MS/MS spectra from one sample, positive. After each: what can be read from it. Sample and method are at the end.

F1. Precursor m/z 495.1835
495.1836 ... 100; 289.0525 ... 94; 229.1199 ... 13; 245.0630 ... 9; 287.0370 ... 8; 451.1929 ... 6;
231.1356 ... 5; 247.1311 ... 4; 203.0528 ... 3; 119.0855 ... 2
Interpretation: Ion C22H32NaO11+, likely [M+Na]+ of C22H32O11; structure open. Likely class: Prenol lipids. Retention 8.9 min.
Peak assignments: m/z 495.1836 precursor; m/z 451.1929 C21H32NaO9+ loss of CO2; m/z 289.0525 C9H14NaO9+; m/z 287.0370 C9H12NaO9+; m/z 247.1311 C13H20NaO3+; m/z 245.0630 C8H14NaO7+; m/z 231.1356 C13H20NaO2+; m/z 229.1199 C13H18NaO2+

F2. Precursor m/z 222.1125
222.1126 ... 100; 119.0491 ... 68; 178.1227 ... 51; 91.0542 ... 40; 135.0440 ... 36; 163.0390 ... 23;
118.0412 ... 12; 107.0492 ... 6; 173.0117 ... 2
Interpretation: Composition C12H16NO3+; not identified further. Retention 8.9 min.
Peak assignments: m/z 222.1126 precursor; m/z 178.1227 C11H16NO+ loss of CO2; m/z 163.0390 C9H7O3+ loss of C3H9N; m/z 135.0440 C8H7O2+ loss of C4H9NO; m/z 119.0491 C8H7O+; m/z 118.0412 C8H6O+•; m/z 107.0492 C7H7O+; m/z 91.0542 C7H7+

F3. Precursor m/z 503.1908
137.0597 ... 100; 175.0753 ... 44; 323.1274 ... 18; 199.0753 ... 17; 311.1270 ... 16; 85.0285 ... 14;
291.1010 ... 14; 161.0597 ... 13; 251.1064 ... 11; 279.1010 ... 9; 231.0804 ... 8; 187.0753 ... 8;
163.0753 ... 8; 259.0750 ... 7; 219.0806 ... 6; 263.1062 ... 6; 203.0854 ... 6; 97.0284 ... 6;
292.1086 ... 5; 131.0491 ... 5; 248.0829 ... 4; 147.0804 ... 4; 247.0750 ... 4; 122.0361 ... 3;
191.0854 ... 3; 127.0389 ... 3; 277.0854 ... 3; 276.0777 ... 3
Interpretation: Composition C26H31O10+; not identified further. Retention 8.7 min.
Peak assignments: m/z 323.1274 C20H19O4+; m/z 311.1270 C19H19O4+; m/z 291.1010 C19H15O3+; m/z 279.1010 C18H15O3+; m/z 263.1062 C18H15O2+; m/z 259.0750 C18H11O2+; m/z 251.1064 C17H15O2+; m/z 231.0804 C17H11O+; m/z 219.0806 C16H11O+; m/z 203.0854 C16H11+; m/z 199.0753 C13H11O2+; m/z 187.0753 C12H11O2+; m/z 175.0753 C11H11O2+; m/z 163.0753 C10H11O2+; m/z 161.0597 C10H9O2+; m/z 137.0597 C8H9O2+; m/z 131.0491 C9H7O+; m/z 97.0284 C5H5O2+; m/z 85.0285 C4H5O2+

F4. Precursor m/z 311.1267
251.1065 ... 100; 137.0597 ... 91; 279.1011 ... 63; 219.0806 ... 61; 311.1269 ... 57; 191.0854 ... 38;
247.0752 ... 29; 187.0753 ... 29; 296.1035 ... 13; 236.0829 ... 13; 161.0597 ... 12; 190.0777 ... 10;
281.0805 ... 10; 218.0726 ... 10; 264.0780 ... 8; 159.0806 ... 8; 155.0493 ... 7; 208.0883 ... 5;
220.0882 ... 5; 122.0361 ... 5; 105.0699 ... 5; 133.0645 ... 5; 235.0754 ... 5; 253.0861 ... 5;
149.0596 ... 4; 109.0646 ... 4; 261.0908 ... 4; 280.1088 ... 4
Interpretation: Composition C19H19O4+; not identified further. Retention 8.5 min.
Peak assignments: m/z 311.1269 precursor; m/z 296.1035 C18H16O4+•; m/z 281.0805 C17H13O4+ loss of C2H6; m/z 279.1011 C18H15O3+ loss of CH4O; m/z 253.0861 C16H13O3+ loss of C3H6O; m/z 251.1065 C17H15O2+ loss of C2H4O2; m/z 247.0752 C17H11O2+ loss of C2H8O2; m/z 236.0829 C16H12O2+•; m/z 235.0754 C16H11O2+ loss of C3H8O2; m/z 219.0806 C16H11O+ loss of C3H8O3; m/z 191.0854 C15H11+; m/z 190.0777 C15H10+•; m/z 187.0753 C12H11O2+; m/z 161.0597 C10H9O2+; m/z 159.0806 C11H11O+; m/z 155.0493 C11H7O+; m/z 149.0596 C9H9O2+; m/z 137.0597 C8H9O2+; m/z 133.0645 C9H9O+; m/z 109.0646 C7H9O+; m/z 105.0699 C8H9+

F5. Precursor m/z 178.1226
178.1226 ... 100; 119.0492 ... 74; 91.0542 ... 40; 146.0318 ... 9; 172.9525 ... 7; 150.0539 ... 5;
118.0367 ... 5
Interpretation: Composition C11H16NO+; not identified further. Retention 8.9 min.
Peak assignments: m/z 178.1226 precursor; m/z 119.0492 C8H7O+ loss of C3H9N; m/z 91.0542 C7H7+ loss of C4H9NO

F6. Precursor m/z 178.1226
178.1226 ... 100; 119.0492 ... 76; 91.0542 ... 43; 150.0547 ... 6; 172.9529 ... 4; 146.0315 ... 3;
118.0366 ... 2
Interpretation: Composition C11H16NO+; not identified further. Retention 9.2 min.
Peak assignments: m/z 178.1226 precursor; m/z 119.0492 C8H7O+ loss of C3H9N; m/z 91.0542 C7H7+ loss of C4H9NO
Candidates for C11H16NO [M]+, with the chance of each: [(E)-2-(4-hydroxyphenyl)ethenyl]-trimethylazanium, C[N+](C)(C)C=Cc1ccc(O)cc1 (0.12); trimethyl(phenacyl)azanium, C[N+](C)(C)CC(=O)c1ccccc1 (0.10); trimethyl-(4-methylbenzoyl)azanium, Cc1ccc(C(=O)[N+](C)(C)C)cc1 (0.06); (2-formylphenyl)methyl-trimethylazanium, C[N+](C)(C)Cc1ccccc1C=O (0.05); not listed (0.67)

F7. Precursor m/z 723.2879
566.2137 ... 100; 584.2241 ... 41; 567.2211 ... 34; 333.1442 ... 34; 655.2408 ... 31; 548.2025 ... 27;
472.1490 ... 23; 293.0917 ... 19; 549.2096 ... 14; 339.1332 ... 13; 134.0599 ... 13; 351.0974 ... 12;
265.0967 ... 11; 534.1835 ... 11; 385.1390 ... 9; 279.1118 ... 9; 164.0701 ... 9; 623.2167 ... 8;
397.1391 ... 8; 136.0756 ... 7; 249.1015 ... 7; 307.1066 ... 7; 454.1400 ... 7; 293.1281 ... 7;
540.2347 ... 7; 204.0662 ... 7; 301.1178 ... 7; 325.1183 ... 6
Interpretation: Unknown. Retention 8.8 min.

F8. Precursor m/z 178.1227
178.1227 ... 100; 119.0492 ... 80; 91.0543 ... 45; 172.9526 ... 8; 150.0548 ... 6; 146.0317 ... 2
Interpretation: Composition C11H16NO+; not identified further. Retention 9.0 min.
Peak assignments: m/z 178.1227 precursor; m/z 119.0492 C8H7O+ loss of C3H9N; m/z 91.0543 C7H7+ loss of C4H9NO
Candidates for C11H16NO [M]+, with the chance of each: [(E)-2-(4-hydroxyphenyl)ethenyl]-trimethylazanium, C[N+](C)(C)C=Cc1ccc(O)cc1 (0.12); trimethyl(phenacyl)azanium, C[N+](C)(C)CC(=O)c1ccccc1 (0.10); trimethyl-(4-methylbenzoyl)azanium, Cc1ccc(C(=O)[N+](C)(C)C)cc1 (0.06); (2-formylphenyl)methyl-trimethylazanium, C[N+](C)(C)Cc1ccccc1C=O (0.05); not listed (0.67)

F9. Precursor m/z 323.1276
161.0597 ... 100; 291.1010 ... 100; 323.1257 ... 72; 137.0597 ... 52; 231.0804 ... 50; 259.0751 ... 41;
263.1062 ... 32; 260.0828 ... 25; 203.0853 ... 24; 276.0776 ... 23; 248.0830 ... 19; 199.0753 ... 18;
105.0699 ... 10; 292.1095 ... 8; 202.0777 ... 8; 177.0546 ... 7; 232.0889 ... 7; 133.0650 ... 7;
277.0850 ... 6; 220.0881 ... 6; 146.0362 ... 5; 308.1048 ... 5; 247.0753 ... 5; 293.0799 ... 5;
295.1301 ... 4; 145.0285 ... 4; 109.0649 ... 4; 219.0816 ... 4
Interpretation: Not annotated. Retention 8.7 min.

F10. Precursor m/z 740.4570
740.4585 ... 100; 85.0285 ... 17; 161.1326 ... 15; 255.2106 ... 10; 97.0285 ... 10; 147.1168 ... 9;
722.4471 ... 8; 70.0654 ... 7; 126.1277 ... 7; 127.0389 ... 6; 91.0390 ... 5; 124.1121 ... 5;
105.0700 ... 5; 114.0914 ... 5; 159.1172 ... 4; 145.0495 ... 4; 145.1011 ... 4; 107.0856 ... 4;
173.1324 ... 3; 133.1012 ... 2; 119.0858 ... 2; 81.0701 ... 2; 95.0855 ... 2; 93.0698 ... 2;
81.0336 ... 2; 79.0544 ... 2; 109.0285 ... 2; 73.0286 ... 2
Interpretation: Ion C39H66NO12+, likely [M+H]+ of C39H65NO12; structure open. Likely class: Steroids and steroid derivatives. Retention 8.6 min.
Peak assignments: m/z 740.4585 precursor; m/z 722.4471 C39H64NO11+ loss of H2O; m/z 255.2106 C19H27+; m/z 173.1324 C13H17+; m/z 161.1326 C12H17+; m/z 159.1172 C12H15+; m/z 147.1168 C11H15+; m/z 145.1011 C11H13+; m/z 145.0495 C6H9O4+; m/z 133.1012 C10H13+; m/z 127.0389 C6H7O3+; m/z 126.1277 C8H16N+; m/z 124.1121 C8H14N+; m/z 119.0858 C9H11+; m/z 114.0914 C6H12NO+; m/z 109.0285 C6H5O2+; m/z 107.0856 C8H11+; m/z 105.0700 C8H9+; m/z 97.0285 C5H5O2+; m/z 95.0855 C7H11+; m/z 93.0698 C7H9+; m/z 91.0390 C3H7O3+; m/z 85.0285 C4H5O2+; m/z 81.0701 C6H9+; m/z 81.0336 C5H5O+; m/z 79.0544 C6H7+; m/z 73.0286 C3H5O2+; m/z 70.0654 C4H8N+
Candidates for C39H65NO12 [M+H]+, with the chance of each: gamma-Tomatine, CC1CCC2(NC1)OC1CC3C4CCC5CC(OC6OC(CO)C(OC7OC(CO)C(O)C(O)C7O)C(O)C6O)CCC5(C)C4CCC3(C)C1C2C (0.30); CC1CCC2(NC1)OC1CC3C4CCC5CC(OC6OC(CO)C(O)C(O)C6OC6OC(CO)C(O)C(O)C6O)CCC5(C)C4CCC3(C)C1C2C (in silico) (0.03); not listed (0.67)

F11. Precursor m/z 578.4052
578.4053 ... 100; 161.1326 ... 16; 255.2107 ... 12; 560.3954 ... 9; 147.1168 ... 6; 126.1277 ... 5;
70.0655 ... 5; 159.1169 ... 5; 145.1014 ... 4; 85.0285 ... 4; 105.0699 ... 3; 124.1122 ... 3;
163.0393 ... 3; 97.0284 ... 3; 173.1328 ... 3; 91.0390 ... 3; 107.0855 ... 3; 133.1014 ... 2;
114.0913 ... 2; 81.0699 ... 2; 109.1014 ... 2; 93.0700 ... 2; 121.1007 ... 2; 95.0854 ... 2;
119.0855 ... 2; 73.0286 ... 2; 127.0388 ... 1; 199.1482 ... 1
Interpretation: Composition C33H56NO7+; not identified further. Retention 8.9 min.
Peak assignments: m/z 578.4053 precursor; m/z 560.3954 C33H54NO6+ loss of H2O; m/z 255.2107 C19H27+; m/z 199.1482 C15H19+; m/z 173.1328 C13H17+; m/z 163.0393 C9H7O3+; m/z 161.1326 C12H17+; m/z 159.1169 C12H15+; m/z 147.1168 C11H15+; m/z 145.1014 C11H13+; m/z 133.1014 C10H13+; m/z 127.0388 C6H7O3+; m/z 126.1277 C8H16N+; m/z 124.1122 C8H14N+; m/z 121.1007 C9H13+; m/z 119.0855 C9H11+; m/z 114.0913 C6H12NO+; m/z 109.1014 C8H13+; m/z 107.0855 C8H11+; m/z 105.0699 C8H9+; m/z 97.0284 C5H5O2+; m/z 95.0854 C7H11+; m/z 93.0700 C7H9+; m/z 91.0390 C3H7O3+; m/z 85.0285 C4H5O2+; m/z 81.0699 C6H9+; m/z 73.0286 C3H5O2+; m/z 70.0655 C4H8N+

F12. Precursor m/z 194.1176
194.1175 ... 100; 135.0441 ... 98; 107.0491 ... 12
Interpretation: Composition C11H16NO2+; not identified further. Retention 9.1 min.
Peak assignments: m/z 194.1175 precursor; m/z 135.0441 C8H7O2+ loss of C3H9N; m/z 107.0491 C7H7O+ loss of C4H9NO

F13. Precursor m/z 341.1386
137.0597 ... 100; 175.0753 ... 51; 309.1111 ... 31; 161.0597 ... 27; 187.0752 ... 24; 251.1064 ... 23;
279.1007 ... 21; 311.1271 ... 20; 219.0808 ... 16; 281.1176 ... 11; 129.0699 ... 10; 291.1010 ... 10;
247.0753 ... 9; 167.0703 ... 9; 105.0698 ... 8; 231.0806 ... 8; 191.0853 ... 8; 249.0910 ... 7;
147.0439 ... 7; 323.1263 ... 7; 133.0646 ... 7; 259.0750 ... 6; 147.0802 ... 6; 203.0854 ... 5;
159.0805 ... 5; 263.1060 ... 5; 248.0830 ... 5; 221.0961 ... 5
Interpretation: Composition C20H21O5+; not identified further. Retention 8.7 min.
Peak assignments: m/z 323.1263 C20H19O4+ loss of H2O; m/z 311.1271 C19H19O4+ loss of CH2O; m/z 309.1111 C19H17O4+ loss of CH4O; m/z 291.1010 C19H15O3+ loss of CH6O2; m/z 281.1176 C18H17O3+ loss of C2H4O2; m/z 279.1007 C18H15O3+ loss of C2H6O2; m/z 263.1060 C18H15O2+ loss of C2H6O3; m/z 259.0750 C18H11O2+ loss of C2H10O3; m/z 251.1064 C17H15O2+ loss of C3H6O3; m/z 249.0910 C17H13O2+ loss of C3H8O3; m/z 247.0753 C17H11O2+ loss of C3H10O3; m/z 231.0806 C17H11O+; m/z 221.0961 C16H13O+; m/z 219.0808 C16H11O+; m/z 203.0854 C16H11+; m/z 191.0853 C15H11+; m/z 187.0752 C12H11O2+; m/z 175.0753 C11H11O2+; m/z 167.0703 C9H11O3+; m/z 161.0597 C10H9O2+; m/z 159.0805 C11H11O+; m/z 147.0802 C10H11O+; m/z 147.0439 C9H7O2+; m/z 137.0597 C8H9O2+; m/z 133.0646 C9H9O+; m/z 129.0699 C10H9+; m/z 105.0698 C8H9+

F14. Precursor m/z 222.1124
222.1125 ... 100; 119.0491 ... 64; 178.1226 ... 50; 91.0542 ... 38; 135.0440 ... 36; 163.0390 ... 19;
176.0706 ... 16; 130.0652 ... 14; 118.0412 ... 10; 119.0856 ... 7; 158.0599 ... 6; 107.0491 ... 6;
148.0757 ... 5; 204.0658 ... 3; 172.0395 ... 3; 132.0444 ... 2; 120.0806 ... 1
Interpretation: Composition C12H16NO3+; not identified further. Retention 8.5 min.
Peak assignments: m/z 222.1125 precursor; m/z 178.1226 C11H16NO+ loss of CO2; m/z 176.0706 C10H10NO2+ loss of C2H6O; m/z 163.0390 C9H7O3+ loss of C3H9N; m/z 158.0599 C10H8NO+ loss of C2H8O2; m/z 148.0757 C9H10NO+ loss of C3H6O2; m/z 135.0440 C8H7O2+ loss of C4H9NO; m/z 130.0652 C9H8N+ loss of C3H8O3; m/z 119.0856 C9H11+; m/z 119.0491 C8H7O+; m/z 118.0412 C8H6O+•; m/z 107.0491 C7H7O+; m/z 91.0542 C7H7+

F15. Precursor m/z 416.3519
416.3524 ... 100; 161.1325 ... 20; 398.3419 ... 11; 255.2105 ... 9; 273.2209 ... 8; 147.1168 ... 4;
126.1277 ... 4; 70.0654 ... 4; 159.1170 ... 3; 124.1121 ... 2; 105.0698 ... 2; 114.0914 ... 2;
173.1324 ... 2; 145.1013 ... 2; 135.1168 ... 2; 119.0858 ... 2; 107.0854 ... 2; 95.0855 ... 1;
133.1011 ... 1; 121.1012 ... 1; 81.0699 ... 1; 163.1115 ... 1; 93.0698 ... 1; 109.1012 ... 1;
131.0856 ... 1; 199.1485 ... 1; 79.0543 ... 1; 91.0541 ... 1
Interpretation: Tomatidine, C27H45NO2, [M+H]+, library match (level 2). SMILES CC1CCC2(NC1)OC1CC3C4CCC5CC(O)CCC5(C)C4CCC3(C)C1C2C. Retention 8.6 min.
Peak assignments: m/z 416.3524 precursor; m/z 398.3419 C27H44NO+ loss of H2O; m/z 273.2209 C19H29O+; m/z 255.2105 C19H27+; m/z 199.1485 C15H19+; m/z 173.1324 C13H17+; m/z 163.1115 C11H15O+; m/z 161.1325 C12H17+; m/z 159.1170 C12H15+; m/z 147.1168 C11H15+; m/z 145.1013 C11H13+; m/z 135.1168 C10H15+; m/z 133.1011 C10H13+; m/z 131.0856 C10H11+; m/z 126.1277 C8H16N+; m/z 124.1121 C8H14N+; m/z 121.1012 C9H13+; m/z 119.0858 C9H11+; m/z 114.0914 C6H12NO+; m/z 109.1012 C8H13+; m/z 107.0854 C8H11+; m/z 105.0698 C8H9+; m/z 95.0855 C7H11+; m/z 93.0698 C7H9+; m/z 91.0541 C7H7+; m/z 81.0699 C6H9+; m/z 79.0543 C6H7+; m/z 70.0654 C4H8N+

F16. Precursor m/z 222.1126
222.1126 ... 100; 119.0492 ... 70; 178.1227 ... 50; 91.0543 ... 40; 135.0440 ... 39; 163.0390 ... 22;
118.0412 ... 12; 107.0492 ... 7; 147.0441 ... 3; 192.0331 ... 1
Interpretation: Composition C12H16NO3+; not identified further. Retention 8.8 min.
Peak assignments: m/z 222.1126 precursor; m/z 178.1227 C11H16NO+ loss of CO2; m/z 163.0390 C9H7O3+ loss of C3H9N; m/z 147.0441 C9H7O2+ loss of C3H9NO; m/z 135.0440 C8H7O2+ loss of C4H9NO; m/z 119.0492 C8H7O+; m/z 118.0412 C8H6O+•; m/z 107.0492 C7H7O+; m/z 91.0543 C7H7+

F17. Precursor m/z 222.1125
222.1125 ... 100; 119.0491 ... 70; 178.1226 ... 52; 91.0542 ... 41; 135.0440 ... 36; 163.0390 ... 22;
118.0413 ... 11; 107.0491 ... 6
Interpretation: Composition C12H16NO3+; not identified further. Retention 9.1 min.
Peak assignments: m/z 222.1125 precursor; m/z 178.1226 C11H16NO+ loss of CO2; m/z 163.0390 C9H7O3+ loss of C3H9N; m/z 135.0440 C8H7O2+ loss of C4H9NO; m/z 119.0491 C8H7O+; m/z 118.0413 C8H6O+•; m/z 107.0491 C7H7O+; m/z 91.0542 C7H7+

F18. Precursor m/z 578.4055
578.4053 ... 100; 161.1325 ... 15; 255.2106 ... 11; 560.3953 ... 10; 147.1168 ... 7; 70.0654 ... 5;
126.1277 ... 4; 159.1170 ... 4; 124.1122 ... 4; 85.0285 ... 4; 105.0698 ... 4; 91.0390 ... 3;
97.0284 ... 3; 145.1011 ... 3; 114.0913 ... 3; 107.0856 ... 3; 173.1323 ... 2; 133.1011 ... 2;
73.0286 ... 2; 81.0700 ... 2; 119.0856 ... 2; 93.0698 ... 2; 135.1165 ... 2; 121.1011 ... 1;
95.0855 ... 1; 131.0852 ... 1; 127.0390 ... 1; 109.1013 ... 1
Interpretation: Composition C33H56NO7+; not identified further. Likely class: Steroids and steroid derivatives. Retention 8.7 min.
Peak assignments: m/z 578.4053 precursor; m/z 560.3953 C33H54NO6+ loss of H2O; m/z 255.2106 C19H27+; m/z 173.1323 C13H17+; m/z 161.1325 C12H17+; m/z 159.1170 C12H15+; m/z 147.1168 C11H15+; m/z 145.1011 C11H13+; m/z 135.1165 C10H15+; m/z 133.1011 C10H13+; m/z 131.0852 C10H11+; m/z 127.0390 C6H7O3+; m/z 126.1277 C8H16N+; m/z 124.1122 C8H14N+; m/z 121.1011 C9H13+; m/z 119.0856 C9H11+; m/z 114.0913 C6H12NO+; m/z 109.1013 C8H13+; m/z 107.0856 C8H11+; m/z 105.0698 C8H9+; m/z 97.0284 C5H5O2+; m/z 95.0855 C7H11+; m/z 93.0698 C7H9+; m/z 91.0390 C3H7O3+; m/z 85.0285 C4H5O2+; m/z 81.0700 C6H9+; m/z 73.0286 C3H5O2+; m/z 70.0654 C4H8N+

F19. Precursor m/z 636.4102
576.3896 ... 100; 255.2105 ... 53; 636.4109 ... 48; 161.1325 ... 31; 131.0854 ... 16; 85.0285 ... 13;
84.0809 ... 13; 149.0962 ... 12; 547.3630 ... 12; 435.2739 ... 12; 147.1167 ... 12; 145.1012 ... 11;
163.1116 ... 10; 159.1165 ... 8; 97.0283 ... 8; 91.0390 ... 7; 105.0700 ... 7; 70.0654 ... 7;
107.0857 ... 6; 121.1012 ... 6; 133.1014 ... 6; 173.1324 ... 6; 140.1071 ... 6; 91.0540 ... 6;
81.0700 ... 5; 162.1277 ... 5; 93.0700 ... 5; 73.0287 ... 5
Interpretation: Composition C35H58NO9+; not identified further. Likely class: Steroids and steroid derivatives. Retention 8.7 min.
Peak assignments: m/z 636.4109 precursor; m/z 576.3896 C33H54NO7+ loss of C2H4O2; m/z 547.3630 C32H51O7+ loss of C3H7NO2; m/z 435.2739 C25H39O6+; m/z 255.2105 C19H27+; m/z 173.1324 C13H17+; m/z 163.1116 C11H15O+; m/z 162.1277 C11H16N+; m/z 161.1325 C12H17+; m/z 159.1165 C12H15+; m/z 149.0962 C10H13O+; m/z 147.1167 C11H15+; m/z 145.1012 C11H13+; m/z 140.1071 C8H14NO+; m/z 133.1014 C10H13+; m/z 131.0854 C10H11+; m/z 121.1012 C9H13+; m/z 107.0857 C8H11+; m/z 105.0700 C8H9+; m/z 97.0283 C5H5O2+; m/z 93.0700 C7H9+; m/z 91.0540 C7H7+; m/z 91.0390 C3H7O3+; m/z 85.0285 C4H5O2+; m/z 84.0809 C5H10N+; m/z 81.0700 C6H9+; m/z 73.0287 C3H5O2+; m/z 70.0654 C4H8N+

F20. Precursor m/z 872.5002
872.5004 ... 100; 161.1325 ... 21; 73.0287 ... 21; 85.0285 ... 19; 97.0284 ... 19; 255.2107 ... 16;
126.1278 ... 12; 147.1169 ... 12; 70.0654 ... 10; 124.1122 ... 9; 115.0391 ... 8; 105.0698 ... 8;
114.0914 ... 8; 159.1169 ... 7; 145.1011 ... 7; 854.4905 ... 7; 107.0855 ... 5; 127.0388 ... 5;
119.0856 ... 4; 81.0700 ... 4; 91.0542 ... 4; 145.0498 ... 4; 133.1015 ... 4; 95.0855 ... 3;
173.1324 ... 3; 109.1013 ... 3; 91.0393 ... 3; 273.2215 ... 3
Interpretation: Ion C44H74NO16+, likely [M+H]+ of C44H73NO16; structure open. Likely class: Steroids and steroid derivatives. Retention 8.6 min.
Peak assignments: m/z 872.5004 precursor; m/z 854.4905 C44H72NO15+ loss of H2O; m/z 273.2215 C19H29O+; m/z 255.2107 C19H27+; m/z 173.1324 C13H17+; m/z 161.1325 C12H17+; m/z 159.1169 C12H15+; m/z 147.1169 C11H15+; m/z 145.1011 C11H13+; m/z 145.0498 C6H9O4+; m/z 133.1015 C10H13+; m/z 127.0388 C6H7O3+; m/z 126.1278 C8H16N+; m/z 124.1122 C8H14N+; m/z 119.0856 C9H11+; m/z 115.0391 C5H7O3+; m/z 114.0914 C6H12NO+; m/z 109.1013 C8H13+; m/z 107.0855 C8H11+; m/z 105.0698 C8H9+; m/z 97.0284 C5H5O2+; m/z 95.0855 C7H11+; m/z 91.0542 C7H7+; m/z 91.0393 C3H7O3+; m/z 85.0285 C4H5O2+; m/z 81.0700 C6H9+; m/z 73.0287 C3H5O2+; m/z 70.0654 C4H8N+
Candidates for C44H73NO16 [M+H]+, with the chance of each: CC1CCC2(NC1)OC1CC3C4CCC5CC(OC6OC(CO)C(OC7OC(CO)C(O)C(OC8OCC(O)C(O)C8O)C7O)C(O)C6O)CCC5(C)C4CCC3(C)C1C2C (0.09); CC1CCC2(NC1)OC1CC3C4CCC5CC(OC6OC(CO)C(OC7OC(CO)C(O)C(O)C7OC7OCC(O)C(O)C7O)C(O)C6O)CCC5(C)C4CCC3(C)C1C2C (0.05); CC1CCC2(NC1)OC1CC3C4CCC5CC(OC6OC(CO)C(O)C(OC7OCC(O)C(O)C7O)C6OC6OC(CO)C(O)C(O)C6O)CCC5(C)C4CCC3(C)C1C2C (in silico) (0.03); not listed (0.83)

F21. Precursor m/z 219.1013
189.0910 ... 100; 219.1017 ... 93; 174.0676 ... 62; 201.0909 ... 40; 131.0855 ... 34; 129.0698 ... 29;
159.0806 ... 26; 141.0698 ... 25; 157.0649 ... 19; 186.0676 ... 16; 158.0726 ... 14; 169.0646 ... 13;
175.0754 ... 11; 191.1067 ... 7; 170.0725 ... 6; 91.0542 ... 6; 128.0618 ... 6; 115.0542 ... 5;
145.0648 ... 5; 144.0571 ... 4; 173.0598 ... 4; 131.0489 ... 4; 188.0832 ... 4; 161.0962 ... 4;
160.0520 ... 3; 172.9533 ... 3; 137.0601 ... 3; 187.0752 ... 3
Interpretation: Composition C13H15O3+; not identified further. Retention 8.6 min.
Peak assignments: m/z 219.1017 precursor; m/z 201.0909 C13H13O2+ loss of H2O; m/z 191.1067 C12H15O2+ loss of CO; m/z 189.0910 C12H13O2+ loss of CH2O; m/z 186.0676 C12H10O2+•; m/z 175.0754 C11H11O2+ loss of C2H4O; m/z 174.0676 C11H10O2+•; m/z 173.0598 C11H9O2+ loss of C2H6O; m/z 169.0646 C12H9O+ loss of CH6O2; m/z 159.0806 C11H11O+ loss of C2H4O2; m/z 158.0726 C11H10O+•; m/z 157.0649 C11H9O+ loss of C2H6O2; m/z 145.0648 C10H9O+ loss of C3H6O2; m/z 141.0698 C11H9+ loss of C2H6O3; m/z 131.0855 C10H11+ loss of C3H4O3; m/z 131.0489 C9H7O+ loss of C4H8O2; m/z 129.0698 C10H9+ loss of C3H6O3; m/z 115.0542 C9H7+; m/z 91.0542 C7H7+

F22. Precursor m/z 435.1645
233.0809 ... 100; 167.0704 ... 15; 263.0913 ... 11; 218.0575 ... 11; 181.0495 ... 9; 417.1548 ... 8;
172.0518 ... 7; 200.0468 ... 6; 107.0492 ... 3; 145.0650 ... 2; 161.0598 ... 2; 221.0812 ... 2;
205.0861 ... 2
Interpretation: Ion C22H27O9+, likely [M+H]+ of C22H26O9; structure open. Retention 8.6 min.
Peak assignments: m/z 417.1548 C22H25O8+ loss of H2O; m/z 263.0913 C14H15O5+; m/z 233.0809 C13H13O4+; m/z 218.0575 C12H10O4+•; m/z 181.0495 C9H9O4+; m/z 167.0704 C9H11O3+
Candidates for C22H26O9 [M+H]+, with the chance of each: Ciwujiatone, COc1cc(C(=O)C2COC(c3cc(OC)c(O)c(OC)c3)C2CO)cc(OC)c1O (0.45); COc1cc(C2OCC3C2COC3(O)c2cc(OC)c(O)c(OC)c2)cc(OC)c1O (in silico) (0.03); not listed (0.52)

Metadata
Species: Solanum lycopersicum
MS platform: Q Exactive
Material: Stem
Extract: methanol-water (1:1)
Method: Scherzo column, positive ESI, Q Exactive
Data set: Tomato Endophyte Positive Mode
MassIVE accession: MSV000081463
